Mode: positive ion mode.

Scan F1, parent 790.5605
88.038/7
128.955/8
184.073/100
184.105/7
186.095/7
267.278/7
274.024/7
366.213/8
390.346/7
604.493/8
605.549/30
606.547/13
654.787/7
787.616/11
Fragments are those of a phosphatidylserine. Mass fits PS 36:1, C42H80NO10P, as [M+H]+. Eluted at 417 s.
Annotated peaks: 88.038 = C3H6NO2+; 274.024 = C13H9NO4P+; 604.493 = C37H66NO5+ loss of C5H15O5P; 605.549 = C39H73O4+ loss of C3H8NO6P

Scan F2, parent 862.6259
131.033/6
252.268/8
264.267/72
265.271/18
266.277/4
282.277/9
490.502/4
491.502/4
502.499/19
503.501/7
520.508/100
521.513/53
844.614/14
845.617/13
C46H87NO13, seen as [M+H]+: Hex2Cer 18:1;O2/16:0. Eluted at 625 s.
Annotated peaks: 252.268 = C17H34N+; 264.267 = C18H34N+; 282.277 = C18H36NO+; 502.499 = C34H64NO+; 520.508 = C34H66NO2+; 844.614 = C46H86NO12+ loss of H2O

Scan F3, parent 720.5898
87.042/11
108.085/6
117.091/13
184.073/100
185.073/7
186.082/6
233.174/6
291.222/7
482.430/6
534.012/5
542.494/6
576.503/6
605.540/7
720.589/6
Level 3: PC O-32:0 | C40H82NO7P | [M+H]+. Eluted at 603 s.
Annotated peaks: 117.091 = C6H13O2+; 233.174 = C12H25O4+; 720.589 = C40H83NO7P+ (precursor)

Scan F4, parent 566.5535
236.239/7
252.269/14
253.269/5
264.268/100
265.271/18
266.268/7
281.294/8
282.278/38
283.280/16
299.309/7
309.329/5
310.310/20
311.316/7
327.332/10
Level 3: Cer 18:1;O2/18:0 | C36H71NO3 | [M+H]+. Eluted at 665 s.
Annotated peaks: 252.269 = C17H34N+; 264.268 = C18H34N+; 282.278 = C18H36NO+; 310.310 = C20H40NO+

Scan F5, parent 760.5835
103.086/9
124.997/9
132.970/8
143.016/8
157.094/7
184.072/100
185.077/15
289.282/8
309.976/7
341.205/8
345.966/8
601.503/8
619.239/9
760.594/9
phosphatidylcholine; PC 34:1; C42H82NO8P; [M+H]+. Eluted at 416 s.
Annotated peaks: 341.205 = C15H34O6P+

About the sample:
Species named by the depositors: Homo sapiens
Acquired on: maXis
Preparation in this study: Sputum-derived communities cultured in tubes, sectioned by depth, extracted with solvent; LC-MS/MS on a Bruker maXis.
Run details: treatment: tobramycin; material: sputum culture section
Study: 3D WinCF Tubes
